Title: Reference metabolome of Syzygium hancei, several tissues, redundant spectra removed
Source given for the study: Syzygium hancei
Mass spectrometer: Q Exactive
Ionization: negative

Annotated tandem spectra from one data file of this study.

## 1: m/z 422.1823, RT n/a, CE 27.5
	57.0344 [3]
	61.9883 [100]
	81.0345 [8] [C5H5O-]
	125.0244 [17] [C6H5O3-]
Identity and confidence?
Level 4: C21H28NO8-.

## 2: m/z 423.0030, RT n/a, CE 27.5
	96.9600 [3]
	125.0245 [9] [C6H5O3-]
	269.9807 [9]
	285.0040 [11]
	297.9756 [39]
	298.9788 [4]
	312.9991 [66]
	314.0024 [7]
	328.0225 [69]
	329.0256 [8]
	343.0459 [100] [C17H11O8- (loss of SO3)]
	344.0496 [11]
	423.0026 [7] [precursor]
Which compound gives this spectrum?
Ion formula C17H11O11S-; adduct and structure open.

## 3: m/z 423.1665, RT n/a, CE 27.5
	59.0139 [25] [C2H3O2-]
	71.0139 [9] [C3H3O2-]
	93.0347 [5] [C6H5O-]
	96.9600 [8]
	101.0244 [5] [C4H5O3-]
	107.0141 [9]
	109.0296 [100] [C6H5O2-]
	110.0329 [6]
	112.9880 [16] [C4HO4-]
	117.0558 [17] [C5H9O3-]
	121.0296 [7] [C7H5O2-]
	122.0374 [13] [C7H6O2-•]
	123.0091 [10]
	125.0246 [42] [C6H5O3-]
	137.0242 [10] [C7H5O3-]
	139.0039 [5]
	149.0245 [54] [C8H5O3-]
	150.0323 [90] [C8H6O3-•]
	151.0037 [6]
	151.0402 [9] [C8H7O3-]
	152.0477 [5]
	157.0872 [19] [C8H13O3-]
	164.0475 [13] [C9H8O3-•]
	165.0558 [98] [C9H9O3-]
	169.0143 [55] [C7H5O5-]
	180.0424 [5]
	195.0664 [58] [C10H11O4-]
	201.1139 [7] [C10H17O4-]
	212.0682 [11]
	227.0925 [30] [C11H15O5-]
	300.1013 [7]
	313.0562 [29] [C13H13O9-]
	315.1227 [9]
	375.1448 [39] [C20H23O7- (loss of CH4O2)]
	376.1476 [5]
	387.1305 [8]
Which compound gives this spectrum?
Ion formula C21H27O9-; adduct and structure open.

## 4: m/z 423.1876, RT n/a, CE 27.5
	59.0138 [100] [C2H3O2-]
	71.0138 [16] [C3H3O2-]
	71.0502 [4] [C4H7O-]
	72.9930 [3]
	73.0294 [3]
	85.0295 [6] [C4H5O2-]
	87.0452 [46] [C4H7O2-]
	89.0245 [14] [C3H5O3-]
	95.0139 [4]
	96.9600 [3]
	101.0246 [12] [C4H5O3-]
	107.0138 [4]
	109.0296 [7] [C6H5O2-]
	113.0245 [10] [C5H5O3-]
	117.0559 [11] [C5H9O3-]
	119.0348 [6] [C4H7O4-]
	123.0092 [7]
	125.0245 [16] [C6H5O3-]
	139.0033 [3]
	139.1131 [8] [C9H15O-]
	151.0037 [6]
	161.0453 [3]
	165.0553 [6] [C9H9O3-]
	169.0143 [19] [C7H5O5-]
	195.0658 [4]
	201.1135 [71] [C10H17O4-]
	202.1160 [5]
	225.1131 [6] [C12H17O4-]
	313.0547 [3]
	375.1446 [3]
	387.0935 [7]
What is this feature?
Ion formula C18H31O11-; adduct and structure open.

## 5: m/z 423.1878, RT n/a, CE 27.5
	59.0138 [57] [C2H3O2-]
	71.0139 [5] [C3H3O2-]
	71.0503 [10] [C4H7O-]
	101.0244 [3]
	117.0558 [100] [C5H9O3-]
	143.0714 [3]
	150.0323 [9]
	159.0664 [6] [C7H11O4-]
	165.0557 [10] [C9H9O3-]
	189.0770 [3]
	195.0664 [7] [C10H11O4-]
	423.1878 [35] [precursor]
Which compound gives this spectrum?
Best ion formula, uncertain: C18H31O11-.
